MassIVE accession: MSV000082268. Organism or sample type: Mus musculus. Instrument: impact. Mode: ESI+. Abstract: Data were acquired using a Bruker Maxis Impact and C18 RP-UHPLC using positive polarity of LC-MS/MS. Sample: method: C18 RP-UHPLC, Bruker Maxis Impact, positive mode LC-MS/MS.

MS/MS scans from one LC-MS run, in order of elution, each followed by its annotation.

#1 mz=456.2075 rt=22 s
127.0379:8 (C6H7O3+),
132.0998:12,
145.0472:6,
164.1073:7 (C10H14NO+),
210.1116:18 (C11H16NO3+),
212.1279:11 (C11H18NO3+),
230.1389:52 (C11H20NO4+),
248.1525:6,
258.1326:58 (C12H20NO5+),
259.1376:9,
276.1426:100 (C12H22NO6+),
277.1453:14,
392.1896:7 (C17H30NO9+),
438.1962:14 (C18H32NO11+)
ID: Ion C18H34NO12+, likely [M+H]+ of C18H33NO12; structure open. Confidence 0.98.
Ranked candidates for C18H33NO12 [M+H]+: CC(C)CC(NCC1(O)OCC(O)C(OC2OC(CO)C(O)C(O)C2O)C1O)C(=O)O (23%) | CC(C)CC(NCC1(O)OC(CO)C(OC2OC(CO)C(O)C(O)C2O)C1O)C(=O)O (13%) | none of these (64%)

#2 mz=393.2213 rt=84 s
132.1020:11 (C6H14NO2+),
150.0905:39 (C9H12NO+),
154.0853:12 (C8H12NO2+),
180.1009:19 (C10H14NO2+),
182.1168:28 (C10H16NO2+),
198.1108:31 (C10H16NO3+),
212.1280:18 (C11H18NO3+),
216.1228:100 (C10H18NO4+),
217.1255:17,
230.1379:12 (C11H20NO4+),
309.1808:74 (C16H25N2O4+),
339.1882:12,
357.2011:18 (C17H29N2O6+),
375.2111:10 (C17H31N2O7+)
ID: Ion C17H33N2O8+, likely [M+H]+ of C17H32N2O8; structure open. Confidence 0.97.

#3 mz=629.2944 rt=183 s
87.0563:18 (C3H7N2O+),
136.0754:73 (C8H10NO+),
143.1175:95 (C7H15N2O+),
171.1132:73 (C8H15N2O2+),
233.0923:22 (C12H13N2O3+),
235.1182:19,
250.1189:100 (C12H16N3O3+),
261.1590:15 (C15H21N2O2+),
278.1141:24 (C13H16N3O4+),
285.1555:100,
286.1595:16,
345.1444:26,
420.2269:17,
448.2186:18 (C21H30N5O6+)
ID: Ion C30H41N6O9+, likely [M+H]+ of C30H40N6O9; structure open. Confidence 0.96.
Ranked candidates for C30H40N6O9 [M+H]+: CC(C)CC(NC(=O)CN)C(=O)NC(CC(N)=O)C(=O)NC(Cc1ccc(O)cc1)C(=O)NC(Cc1ccc(O)cc1)C(=O)O (in silico) (12%) | none of these (88%)

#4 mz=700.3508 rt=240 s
120.0783:94,
204.1309:47,
217.1299:62 (C8H17N4O3+),
219.1454:96 (C8H19N4O3+),
227.0988:81,
245.1238:52 (C10H13N8+),
247.1394:69 (C10H15N8+),
264.1172:50,
297.1542:100,
326.1642:71,
327.1651:76,
345.1759:67,
351.1974:48,
676.3557:51
ID: Ion C37H44F2N9O3+; neutral C37H43F2N9O3, RDBE 20; structure open.
